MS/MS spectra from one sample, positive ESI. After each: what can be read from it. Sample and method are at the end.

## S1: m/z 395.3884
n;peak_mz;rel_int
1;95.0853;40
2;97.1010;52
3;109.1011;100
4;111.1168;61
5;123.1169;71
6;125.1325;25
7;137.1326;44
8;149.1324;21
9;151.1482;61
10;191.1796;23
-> C26H51O2+; most likely C26H50O2 as [M+H]+. No structure assigned. Retention time: 31.2 min.
Peaks:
- m/z 95.0853 C7H11+
- m/z 97.1010 C7H13+
- m/z 109.1011 C8H13+
- m/z 111.1168 C8H15+
- m/z 123.1169 C9H15+
- m/z 125.1325 C9H17+
- m/z 137.1326 C10H17+
- m/z 149.1324 C11H17+
- m/z 151.1482 C11H19+
- m/z 191.1796 C14H23+

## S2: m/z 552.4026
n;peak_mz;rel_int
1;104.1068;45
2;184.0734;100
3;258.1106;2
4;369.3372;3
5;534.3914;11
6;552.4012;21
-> LPC 20:0, C28H58NO7P, [M+H]+; lysophosphatidylcholine by its class-specific fragments. Retention time: 31.3 min.
Peaks:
- m/z 104.1068 C5H14NO+
- m/z 184.0734 C5H15NO4P+
- m/z 534.3914 C28H57NO6P+
- m/z 552.4012 C28H59NO7P+ (precursor)

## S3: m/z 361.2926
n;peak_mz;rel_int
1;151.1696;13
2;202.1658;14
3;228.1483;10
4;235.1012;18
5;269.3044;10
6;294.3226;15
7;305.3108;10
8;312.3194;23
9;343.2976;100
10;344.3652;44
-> No confident match or formula. Retention time: 31.8 min.

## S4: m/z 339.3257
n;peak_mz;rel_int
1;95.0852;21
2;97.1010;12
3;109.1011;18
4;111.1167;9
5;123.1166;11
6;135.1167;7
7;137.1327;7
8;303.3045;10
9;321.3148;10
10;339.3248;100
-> C22H43O2+; most likely C22H42O2 as [M+H]+. No structure assigned. Retention time: 31.9 min.
Peaks:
- m/z 95.0852 C7H11+
- m/z 97.1010 C7H13+
- m/z 109.1011 C8H13+
- m/z 111.1167 C8H15+
- m/z 123.1166 C9H15+
- m/z 135.1167 C10H15+
- m/z 137.1327 C10H17+
- m/z 303.3045 C22H39+
- m/z 321.3148 C22H41O+
- m/z 339.3248 C22H43O2+ (precursor)

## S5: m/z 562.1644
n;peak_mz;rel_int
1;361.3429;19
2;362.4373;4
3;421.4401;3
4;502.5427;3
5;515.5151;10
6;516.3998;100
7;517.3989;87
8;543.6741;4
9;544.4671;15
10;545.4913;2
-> No annotation. Retention time: 32.6 min.

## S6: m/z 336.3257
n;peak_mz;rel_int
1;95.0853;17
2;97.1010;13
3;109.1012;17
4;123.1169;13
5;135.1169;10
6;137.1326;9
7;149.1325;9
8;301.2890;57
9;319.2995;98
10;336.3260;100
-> Ion formula C22H42NO+; adduct and structure open. Retention time: 32.7 min.
Peaks:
- m/z 95.0853 C7H11+
- m/z 97.1010 C7H13+
- m/z 109.1012 C8H13+
- m/z 123.1169 C9H15+
- m/z 135.1169 C10H15+
- m/z 137.1326 C10H17+
- m/z 149.1325 C11H17+
- m/z 301.2890 C22H37+
- m/z 319.2995 C22H39O+
- m/z 336.3260 C22H42NO+ (precursor)

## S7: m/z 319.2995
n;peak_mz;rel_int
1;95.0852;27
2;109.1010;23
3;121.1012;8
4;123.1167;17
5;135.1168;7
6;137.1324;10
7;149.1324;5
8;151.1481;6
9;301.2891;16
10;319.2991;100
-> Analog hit: FA 18:2 | [M+H-H2O]+ | delta +56.0626 | +C4H8. Ion formula C22H39O+. Probably C4H8 more (longer chain); the site is not known. Treat the relationship as a lead only. Retention time: 32.9 min.
Peaks:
- m/z 95.0852 C7H11+
- m/z 109.1010 C8H13+
- m/z 121.1012 C9H13+
- m/z 123.1167 C9H15+
- m/z 135.1168 C10H15+
- m/z 137.1324 C10H17+
- m/z 149.1324 C11H17+
- m/z 151.1481 C11H19+
- m/z 301.2891 C22H37+
- m/z 319.2991 C22H39O+ (precursor)

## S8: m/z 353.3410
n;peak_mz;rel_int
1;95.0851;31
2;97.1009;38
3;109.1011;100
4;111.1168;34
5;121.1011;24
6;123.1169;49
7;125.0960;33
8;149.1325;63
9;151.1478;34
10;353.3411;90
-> C23H45O2+; most likely C23H44O2 as [M+H]+. No structure assigned. Retention time: 33.9 min.
Peaks:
- m/z 95.0851 C7H11+
- m/z 97.1009 C7H13+
- m/z 109.1011 C8H13+
- m/z 111.1168 C8H15+
- m/z 121.1011 C9H13+
- m/z 123.1169 C9H15+
- m/z 125.0960 C8H13O+
- m/z 149.1325 C11H17+
- m/z 151.1478 C11H19+
- m/z 353.3411 C23H45O2+ (precursor)

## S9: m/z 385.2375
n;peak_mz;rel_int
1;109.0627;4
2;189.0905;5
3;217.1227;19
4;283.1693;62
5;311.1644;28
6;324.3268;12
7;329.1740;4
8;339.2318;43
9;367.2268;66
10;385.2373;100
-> Ion formula C24H33O4+; adduct and structure open. Retention time: 33.9 min.
Peaks:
- m/z 189.0905 C12H13O2+
- m/z 217.1227 C14H17O2+
- m/z 283.1693 C19H23O2+
- m/z 311.1644 C20H23O3+
- m/z 329.1740 C20H25O4+
- m/z 339.2318 C23H31O2+
- m/z 367.2268 C24H31O3+
- m/z 385.2373 C24H33O4+ (precursor)

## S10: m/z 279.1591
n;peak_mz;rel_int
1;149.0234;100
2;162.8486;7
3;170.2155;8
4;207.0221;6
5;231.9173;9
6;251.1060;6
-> C16H23O4+; most likely C16H22O4 as [M+H]+. No structure assigned. Class: Benzene and substituted derivatives. Retention time: 34.0 min.
Structure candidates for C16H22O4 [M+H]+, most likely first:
- Diisobutyl phthalate, CC(C)COC(=O)c1ccccc1C(=O)OCC(C)C 0.30
- Dibutyl phthalate, CCCCOC(=O)c1ccccc1C(=O)OCCCC 0.06
- Octyl hydrogen phthalate, CCCCCCCCOC(=O)c1ccccc1C(=O)O 0.06
- 2-Methyl butyl propyl phthalate, CCCOC(=O)c1ccccc1C(=O)OCC(C)CC 0.03
- something else 0.55
Peaks:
- m/z 149.0234 C8H5O3+

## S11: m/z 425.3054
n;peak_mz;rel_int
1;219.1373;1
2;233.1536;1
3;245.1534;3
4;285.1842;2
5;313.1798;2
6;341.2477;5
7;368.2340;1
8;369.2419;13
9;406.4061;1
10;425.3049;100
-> Tentative composition C28H41O3+. Retention time: 34.0 min.
Peaks:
- m/z 219.1373 C14H19O2+
- m/z 233.1536 C15H21O2+
- m/z 245.1534 C16H21O2+
- m/z 285.1842 C19H25O2+
- m/z 313.1798 C20H25O3+
- m/z 341.2477 C23H33O2+
- m/z 369.2419 C24H33O3+
- m/z 425.3049 C28H41O3+ (precursor)

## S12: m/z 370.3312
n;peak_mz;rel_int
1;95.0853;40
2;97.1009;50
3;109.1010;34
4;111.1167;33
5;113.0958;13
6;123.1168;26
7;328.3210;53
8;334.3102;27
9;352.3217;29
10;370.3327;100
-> C22H44NO3+; most likely C22H43NO3 as [M+H]+. No structure assigned. Retention time: 34.2 min.
Peaks:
- m/z 95.0853 C7H11+
- m/z 97.1009 C7H13+
- m/z 109.1010 C8H13+
- m/z 111.1167 C8H15+
- m/z 113.0958 C7H13O+
- m/z 123.1168 C9H15+
- m/z 328.3210 C20H42NO2+
- m/z 334.3102 C22H40NO+
- m/z 352.3217 C22H42NO2+
- m/z 370.3327 C22H44NO3+ (precursor)

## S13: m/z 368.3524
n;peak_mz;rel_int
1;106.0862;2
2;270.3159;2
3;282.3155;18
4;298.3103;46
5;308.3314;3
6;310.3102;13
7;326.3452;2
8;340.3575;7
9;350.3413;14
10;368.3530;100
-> Ion formula C23H46NO2+; adduct and structure open. Retention time: 34.6 min.
Peaks:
- m/z 270.3159 C18H40N+
- m/z 282.3155 C19H40N+
- m/z 298.3103 C19H40NO+
- m/z 308.3314 C21H42N+
- m/z 310.3102 C20H40NO+
- m/z 340.3575 C22H46NO+
- m/z 350.3413 C23H44NO+
- m/z 368.3530 C23H46NO2+ (precursor)

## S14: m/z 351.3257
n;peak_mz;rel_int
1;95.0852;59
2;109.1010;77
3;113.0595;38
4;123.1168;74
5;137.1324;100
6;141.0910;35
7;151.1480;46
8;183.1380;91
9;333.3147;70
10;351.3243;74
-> Ion formula C23H43O2+; adduct and structure open. Retention time: 34.7 min.
Peaks:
- m/z 95.0852 C7H11+
- m/z 109.1010 C8H13+
- m/z 113.0595 C6H9O2+
- m/z 123.1168 C9H15+
- m/z 137.1324 C10H17+
- m/z 141.0910 C8H13O2+
- m/z 151.1480 C11H19+
- m/z 183.1380 C11H19O2+
- m/z 333.3147 C23H41O+
- m/z 351.3243 C23H43O2+ (precursor)

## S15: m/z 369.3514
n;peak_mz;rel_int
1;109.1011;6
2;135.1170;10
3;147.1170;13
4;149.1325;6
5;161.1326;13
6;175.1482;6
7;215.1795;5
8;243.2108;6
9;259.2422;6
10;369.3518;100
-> Ion formula C27H45+; adduct and structure open. Class: Steroids and steroid derivatives. Retention time: 35.6 min.
Peaks:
- m/z 109.1011 C8H13+
- m/z 135.1170 C10H15+
- m/z 147.1170 C11H15+
- m/z 149.1325 C11H17+
- m/z 161.1326 C12H17+
- m/z 175.1482 C13H19+
- m/z 215.1795 C16H23+
- m/z 243.2108 C18H27+
- m/z 259.2422 C19H31+
- m/z 369.3518 C27H45+ (precursor)

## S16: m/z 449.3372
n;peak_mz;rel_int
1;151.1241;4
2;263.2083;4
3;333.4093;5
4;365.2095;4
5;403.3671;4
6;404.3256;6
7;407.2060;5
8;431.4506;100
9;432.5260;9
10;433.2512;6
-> No annotation. Retention time: 36.1 min.

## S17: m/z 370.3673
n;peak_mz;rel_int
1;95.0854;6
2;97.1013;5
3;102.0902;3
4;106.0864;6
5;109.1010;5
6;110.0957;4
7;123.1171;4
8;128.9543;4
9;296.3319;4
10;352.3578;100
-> C23H48NO2+; most likely C23H47NO2 as [M+H]+. No structure assigned. Retention time: 36.7 min.
Peaks:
- m/z 95.0854 C7H11+
- m/z 97.1013 C7H13+
- m/z 106.0864 C4H12NO2+
- m/z 109.1010 C8H13+
- m/z 352.3578 C23H46NO+

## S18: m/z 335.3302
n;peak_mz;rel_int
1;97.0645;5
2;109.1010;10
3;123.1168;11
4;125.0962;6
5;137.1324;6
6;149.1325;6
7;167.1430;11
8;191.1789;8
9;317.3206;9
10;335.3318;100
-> Ion formula C23H43O+; adduct and structure open. Retention time: 37.2 min.
Peaks:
- m/z 97.0645 C6H9O+
- m/z 109.1010 C8H13+
- m/z 123.1168 C9H15+
- m/z 125.0962 C8H13O+
- m/z 137.1324 C10H17+
- m/z 149.1325 C11H17+
- m/z 167.1430 C11H19O+
- m/z 191.1789 C14H23+
- m/z 317.3206 C23H41+
- m/z 335.3318 C23H43O+ (precursor)

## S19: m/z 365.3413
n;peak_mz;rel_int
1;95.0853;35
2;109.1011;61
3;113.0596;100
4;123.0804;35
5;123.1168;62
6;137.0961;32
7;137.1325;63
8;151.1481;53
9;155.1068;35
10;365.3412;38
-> Ion formula C24H45O2+; adduct and structure open. Retention time: 37.5 min.
Peaks:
- m/z 95.0853 C7H11+
- m/z 109.1011 C8H13+
- m/z 113.0596 C6H9O2+
- m/z 123.0804 C8H11O+
- m/z 123.1168 C9H15+
- m/z 137.0961 C9H13O+
- m/z 137.1325 C10H17+
- m/z 151.1481 C11H19+
- m/z 155.1068 C9H15O2+
- m/z 365.3412 C24H45O2+ (precursor)

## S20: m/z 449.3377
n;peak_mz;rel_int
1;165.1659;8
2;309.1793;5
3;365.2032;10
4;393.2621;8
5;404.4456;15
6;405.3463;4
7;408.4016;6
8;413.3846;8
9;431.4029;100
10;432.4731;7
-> Not annotated. Retention time: 38.3 min.

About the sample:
Species: Homo sapiens
Acquired on: LTQ Orbitrap Velos
Study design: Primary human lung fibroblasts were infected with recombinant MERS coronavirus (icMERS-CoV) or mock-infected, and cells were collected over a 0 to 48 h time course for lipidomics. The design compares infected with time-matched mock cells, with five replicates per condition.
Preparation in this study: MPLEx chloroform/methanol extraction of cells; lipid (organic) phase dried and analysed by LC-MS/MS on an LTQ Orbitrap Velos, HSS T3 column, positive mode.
Run details: treatment: mock infection (no virus); material: primary lung fibroblasts; time: 48 h; method: lipidomics LC-MS/MS, positive mode, HSS T3, LTQ Orbitrap Velos
Study: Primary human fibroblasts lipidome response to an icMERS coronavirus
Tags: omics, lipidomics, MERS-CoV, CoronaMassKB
